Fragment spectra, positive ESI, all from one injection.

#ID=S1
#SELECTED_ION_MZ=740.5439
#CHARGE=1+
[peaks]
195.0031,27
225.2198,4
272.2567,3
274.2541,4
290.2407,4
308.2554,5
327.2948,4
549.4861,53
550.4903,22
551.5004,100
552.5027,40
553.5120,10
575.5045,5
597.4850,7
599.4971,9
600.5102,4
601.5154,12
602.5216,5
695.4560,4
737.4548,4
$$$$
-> Level 3: PG 32:0 | C38H75O10P | [M+NH4]+. Sum composition; the individual chains are not resolved. It comes off at 542 s.
Fragment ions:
  549.4861: C35H65O4+ (loss of C3H14NO6P)
  551.5004: C35H67O4+ (loss of C3H12NO6P)
  575.5045: C37H67O4+ (loss of CH12NO6P)
  597.4850: C32H70O7P+ (loss of C6H9NO3)

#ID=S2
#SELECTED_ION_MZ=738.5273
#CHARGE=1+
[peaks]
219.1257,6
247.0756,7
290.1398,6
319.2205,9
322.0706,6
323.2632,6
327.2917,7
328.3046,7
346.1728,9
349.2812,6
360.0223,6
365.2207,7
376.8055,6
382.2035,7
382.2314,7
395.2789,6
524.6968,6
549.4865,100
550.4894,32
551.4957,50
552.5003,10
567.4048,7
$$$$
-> [M+NH4]+ of PG 32:1, C38H73O10P (rule-based lipid annotation). It comes off at 428 s.
Fragment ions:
  247.0756: C17H11O2+
  290.1398: C16H20NO4+
  395.2789: C23H39O5+
  549.4865: C35H65O4+ (loss of C3H12NO6P)

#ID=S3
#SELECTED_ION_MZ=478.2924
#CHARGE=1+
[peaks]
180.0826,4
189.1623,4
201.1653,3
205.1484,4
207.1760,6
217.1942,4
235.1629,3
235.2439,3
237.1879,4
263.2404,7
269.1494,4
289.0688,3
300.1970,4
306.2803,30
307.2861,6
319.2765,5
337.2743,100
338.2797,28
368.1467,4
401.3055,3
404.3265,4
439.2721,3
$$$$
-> Lipid: LPE 18:2 (C23H44NO7P, [M+H]+). It comes off at 377 s.
Fragment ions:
  306.2803: C20H36NO+ (loss of C3H9O6P)
  337.2743: C21H37O3+ (loss of C2H8NO4P)

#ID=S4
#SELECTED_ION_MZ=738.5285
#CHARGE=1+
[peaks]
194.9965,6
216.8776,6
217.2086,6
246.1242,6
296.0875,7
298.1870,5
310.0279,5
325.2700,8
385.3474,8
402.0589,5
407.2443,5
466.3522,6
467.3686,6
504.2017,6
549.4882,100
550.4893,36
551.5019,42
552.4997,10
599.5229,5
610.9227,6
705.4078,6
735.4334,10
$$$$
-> Lipid: PG 32:1 (C38H73O10P, [M+NH4]+). It comes off at 437 s.
Fragment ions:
  246.1242: C11H21NO3P+
  298.1870: C12H28NO7+
  385.3474: C27H45O+
  549.4882: C35H65O4+ (loss of C3H12NO6P)
  551.5019: C35H67O4+ (loss of C3H10NO6P)
  552.4997: C34H66NO4+ (loss of C4H11O6P)
  599.5229: C36H71O6+ (loss of C2H6NO4P)

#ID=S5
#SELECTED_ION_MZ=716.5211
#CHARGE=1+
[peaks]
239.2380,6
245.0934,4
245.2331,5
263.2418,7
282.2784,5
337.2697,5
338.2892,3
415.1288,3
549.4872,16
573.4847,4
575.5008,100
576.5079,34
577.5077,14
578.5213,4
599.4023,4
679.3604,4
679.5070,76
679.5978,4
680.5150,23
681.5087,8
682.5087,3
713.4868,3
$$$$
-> Fragments are those of a phosphatidylethanolamine. Mass fits PE 34:2, C39H74NO8P, as [M+H]+. It comes off at 505 s.
Fragment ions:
  245.0934: C11H18O4P+
  282.2784: C18H36NO+
  549.4872: C35H65O4+ (loss of C4H10NO4P)
  573.4847: C37H65O4+ (loss of C2H10NO4P)
  575.5008: C37H67O4+ (loss of C2H8NO4P)
  576.5079: C37H68O4+•

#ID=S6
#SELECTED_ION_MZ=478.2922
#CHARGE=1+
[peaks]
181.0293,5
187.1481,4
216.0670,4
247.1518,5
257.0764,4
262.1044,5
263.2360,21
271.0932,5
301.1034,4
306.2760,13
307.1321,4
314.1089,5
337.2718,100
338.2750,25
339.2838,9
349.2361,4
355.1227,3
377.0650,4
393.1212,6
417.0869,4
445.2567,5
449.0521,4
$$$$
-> [M+H]+ of LPE 18:2, C23H44NO7P (rule-based lipid annotation). It comes off at 371 s.
Fragment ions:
  262.1044: C7H21NO7P+
  263.2360: C18H31O+
  271.0932: C9H20O7P+
  337.2718: C21H37O3+ (loss of C2H8NO4P)

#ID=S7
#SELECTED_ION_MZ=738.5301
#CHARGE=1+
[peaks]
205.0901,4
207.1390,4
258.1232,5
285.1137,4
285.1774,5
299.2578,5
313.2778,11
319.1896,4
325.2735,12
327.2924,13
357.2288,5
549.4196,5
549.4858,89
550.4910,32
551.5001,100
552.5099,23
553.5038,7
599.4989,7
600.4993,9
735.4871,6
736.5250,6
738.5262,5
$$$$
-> [M+NH4]+ of PG 32:1, C38H73O10P (rule-based lipid annotation). Sum composition; the individual chains are not resolved. It comes off at 470 s.
Fragment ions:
  299.2578: C18H35O3+
  319.1896: C19H27O4+
  325.2735: C20H37O3+
  327.2924: C23H37N+•
  549.4858: C35H65O4+ (loss of C3H12NO6P)
  738.5262: precursor

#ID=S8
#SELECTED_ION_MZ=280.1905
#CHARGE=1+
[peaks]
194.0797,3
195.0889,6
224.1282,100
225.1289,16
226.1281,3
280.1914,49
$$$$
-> Likely formula C16H25NO3 ([M+H]+, ion C16H26NO3+). Confidence 0.95. It comes off at 388 s.
Fragment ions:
  224.1282: C12H18NO3+ (loss of C4H8)
  280.1914: precursor

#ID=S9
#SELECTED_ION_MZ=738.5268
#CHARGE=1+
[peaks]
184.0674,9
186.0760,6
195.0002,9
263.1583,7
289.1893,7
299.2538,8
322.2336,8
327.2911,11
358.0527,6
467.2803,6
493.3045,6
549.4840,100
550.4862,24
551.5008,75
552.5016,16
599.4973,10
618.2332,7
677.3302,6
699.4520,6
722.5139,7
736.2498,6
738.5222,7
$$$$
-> phosphatidylglycerol (or its isomer BMP); PG 32:1; C38H73O10P; [M+NH4]+. It comes off at 438 s.
Fragment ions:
  186.0760: C8H12NO4+
  327.2911: C23H37N+•
  551.5008: C35H67O4+ (loss of C3H10NO6P)
  738.5222: precursor

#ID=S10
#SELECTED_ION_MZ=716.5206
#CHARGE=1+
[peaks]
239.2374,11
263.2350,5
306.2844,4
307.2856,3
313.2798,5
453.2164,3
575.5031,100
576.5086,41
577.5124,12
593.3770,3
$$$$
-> PE 34:2, C39H74NO8P, [M+H]+; phosphatidylethanolamine by its class-specific fragments. It comes off at 554 s.
Fragment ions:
  239.2374: C16H31O+
  575.5031: C37H67O4+ (loss of C2H8NO4P)

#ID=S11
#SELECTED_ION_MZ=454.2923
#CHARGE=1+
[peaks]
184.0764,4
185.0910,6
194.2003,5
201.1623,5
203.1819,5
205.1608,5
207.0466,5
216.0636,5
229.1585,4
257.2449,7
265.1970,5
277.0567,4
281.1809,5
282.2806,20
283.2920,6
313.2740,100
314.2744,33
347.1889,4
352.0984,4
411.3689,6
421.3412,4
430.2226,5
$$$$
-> Lipid: LPE 16:0 (C21H44NO7P, [M+H]+). It comes off at 388 s.
Fragment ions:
  184.0764: C12H10NO+
  216.0636: C5H15NO6P+
  229.1585: C16H21O+
  313.2740: C19H37O3+ (loss of C2H8NO4P)

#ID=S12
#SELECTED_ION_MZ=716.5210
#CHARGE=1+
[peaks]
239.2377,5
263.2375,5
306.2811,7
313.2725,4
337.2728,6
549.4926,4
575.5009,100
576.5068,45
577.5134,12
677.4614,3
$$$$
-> Lipid: PE 34:2 (C39H74NO8P, [M+H]+). Sum composition; the individual chains are not resolved. It comes off at 512 s.
Fragment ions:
  239.2377: C16H31O+
  263.2375: C18H31O+
  313.2725: C19H37O3+
  337.2728: C21H37O3+
  575.5009: C37H67O4+ (loss of C2H8NO4P)

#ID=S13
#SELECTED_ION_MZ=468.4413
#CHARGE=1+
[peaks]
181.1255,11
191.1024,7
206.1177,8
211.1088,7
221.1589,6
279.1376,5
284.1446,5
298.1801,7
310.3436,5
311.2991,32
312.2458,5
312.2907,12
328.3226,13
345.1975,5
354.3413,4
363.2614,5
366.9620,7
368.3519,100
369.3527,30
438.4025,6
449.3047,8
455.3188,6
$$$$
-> The ion is C29H58NO3+. Confidence 0.94. It comes off at 488 s.
Fragment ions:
  312.2907: C19H38NO2+ (loss of C10H20O)
  368.3519: C23H46NO2+ (loss of C6H12O)

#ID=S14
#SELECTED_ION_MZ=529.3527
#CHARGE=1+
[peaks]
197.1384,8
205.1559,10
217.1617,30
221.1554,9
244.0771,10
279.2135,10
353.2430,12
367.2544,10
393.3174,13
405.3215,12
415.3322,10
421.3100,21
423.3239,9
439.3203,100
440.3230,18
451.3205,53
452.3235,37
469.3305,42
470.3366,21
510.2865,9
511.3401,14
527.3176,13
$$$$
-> The ion is C32H49O6+. Confidence 0.95. It comes off at 416 s.
Fragment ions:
  421.3100: C29H41O2+ (loss of C3H8O4)
  423.3239: C29H43O2+ (loss of C3H6O4)
  439.3203: C29H43O3+ (loss of C3H6O3)
  451.3205: C30H43O3+ (loss of C2H6O3)
  469.3305: C30H45O4+ (loss of C2H4O2)
  511.3401: C32H47O5+ (loss of H2O)

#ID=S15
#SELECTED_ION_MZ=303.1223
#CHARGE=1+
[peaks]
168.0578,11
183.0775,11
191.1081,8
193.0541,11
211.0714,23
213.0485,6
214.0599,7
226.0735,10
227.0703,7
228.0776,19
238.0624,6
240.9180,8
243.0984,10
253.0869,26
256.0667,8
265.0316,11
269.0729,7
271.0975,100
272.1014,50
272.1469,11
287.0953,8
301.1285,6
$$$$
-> The ion is C17H19O5+. Confidence 0.94. It comes off at 311 s.
Fragment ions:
  227.0703: C14H11O3+ (loss of C3H8O2)
  228.0776: C14H12O3+•
  253.0869: C16H13O3+ (loss of CH6O2)
  271.0975: C16H15O4+ (loss of CH4O)
Possible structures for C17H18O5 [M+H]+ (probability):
  COc1ccc(C=Cc2cc(OC)c(O)c(OC)c2)cc1O, p=0.06
  COc1cc2c(cc1O)-c1c(cc(O)c(OC)c1OC)CC2, p=0.05
  4-[(Z)-2-(3,4,5-trimethoxyphenyl)ethenyl]benzene-1,2-diol, COc1cc(C=Cc2ccc(O)c(O)c2)cc(OC)c1OC, p=0.04
  other, p=0.85

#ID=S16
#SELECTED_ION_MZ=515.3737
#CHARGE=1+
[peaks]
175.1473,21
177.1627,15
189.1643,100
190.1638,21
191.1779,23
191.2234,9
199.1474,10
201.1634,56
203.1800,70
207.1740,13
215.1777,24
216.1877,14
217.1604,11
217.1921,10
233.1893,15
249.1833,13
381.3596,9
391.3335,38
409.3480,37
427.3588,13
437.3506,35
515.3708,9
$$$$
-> Likely formula C32H50O5 ([M+H]+, ion C32H51O5+). Likely class: Prenol lipids. Confidence 0.92. It comes off at 472 s.
Fragment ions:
  175.1473: C13H19+
  177.1627: C13H21+
  189.1643: C14H21+
  199.1474: C15H19+
  201.1634: C15H21+
  203.1800: C15H23+
  207.1740: C14H23O+
  216.1877: C16H24+•
  233.1893: C16H25O+
  409.3480: C29H45O+ (loss of C3H6O4)
  427.3588: C29H47O2+ (loss of C3H4O3)

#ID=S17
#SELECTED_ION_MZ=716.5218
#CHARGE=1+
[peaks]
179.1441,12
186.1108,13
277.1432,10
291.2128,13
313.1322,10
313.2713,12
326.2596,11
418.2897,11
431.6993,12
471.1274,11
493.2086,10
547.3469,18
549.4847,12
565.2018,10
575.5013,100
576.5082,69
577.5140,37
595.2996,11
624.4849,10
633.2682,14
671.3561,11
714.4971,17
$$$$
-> Level 3: PE 34:2 | C39H74NO8P | [M+H]+. It comes off at 501 s.
Fragment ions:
  277.1432: C16H21O4+
  549.4847: C35H65O4+ (loss of C4H10NO4P)
  575.5013: C37H67O4+ (loss of C2H8NO4P)
  576.5082: C33H71NO4P+ (loss of C6H4O4)

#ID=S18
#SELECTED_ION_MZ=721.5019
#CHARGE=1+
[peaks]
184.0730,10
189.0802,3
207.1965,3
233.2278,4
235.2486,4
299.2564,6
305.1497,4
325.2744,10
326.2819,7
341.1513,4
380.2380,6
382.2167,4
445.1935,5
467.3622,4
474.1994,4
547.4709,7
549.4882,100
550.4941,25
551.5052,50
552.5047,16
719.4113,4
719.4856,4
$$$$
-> Likely formula C38H73O10P ([M+H]+, ion C38H74O10P+). Likely class: Glycerophospholipids. Confidence 0.94. It comes off at 422 s.
Fragment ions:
  299.2564: C18H35O3+
  325.2744: C20H37O3+
  547.4709: C35H63O4+ (loss of C3H11O6P)
  549.4882: C35H65O4+ (loss of C3H9O6P)
  551.5052: C35H67O4+ (loss of C3H7O6P)

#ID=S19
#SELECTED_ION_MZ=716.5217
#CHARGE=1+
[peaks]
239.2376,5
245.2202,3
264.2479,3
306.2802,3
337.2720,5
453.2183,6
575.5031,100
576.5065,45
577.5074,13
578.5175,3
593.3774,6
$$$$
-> phosphatidylethanolamine; PE 34:2; C39H74NO8P; [M+H]+. It comes off at 555 s.
Fragment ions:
  239.2376: C16H31O+
  337.2720: C21H37O3+
  575.5031: C37H67O4+ (loss of C2H8NO4P)

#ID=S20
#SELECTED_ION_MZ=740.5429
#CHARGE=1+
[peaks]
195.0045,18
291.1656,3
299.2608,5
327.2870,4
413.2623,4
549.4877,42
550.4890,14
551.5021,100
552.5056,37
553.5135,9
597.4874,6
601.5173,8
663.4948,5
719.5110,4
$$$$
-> phosphatidylglycerol (or its isomer BMP); PG 32:0; C38H75O10P; [M+NH4]+. It comes off at 560 s.
Fragment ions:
  195.0045: C5H8O6P+
  549.4877: C35H65O4+ (loss of C3H14NO6P)
  551.5021: C35H67O4+ (loss of C3H12NO6P)
  663.4948: C36H72O8P+ (loss of C2H7NO2)

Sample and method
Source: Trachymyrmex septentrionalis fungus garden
Mass spectrometer: maXis
Study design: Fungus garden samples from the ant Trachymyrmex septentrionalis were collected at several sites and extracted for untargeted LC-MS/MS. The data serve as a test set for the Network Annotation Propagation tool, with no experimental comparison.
Material: fungus garden
Method: C18 reversed phase, ESI, maXis Q-TOF
Extract: dichloromethane/methanol
Project: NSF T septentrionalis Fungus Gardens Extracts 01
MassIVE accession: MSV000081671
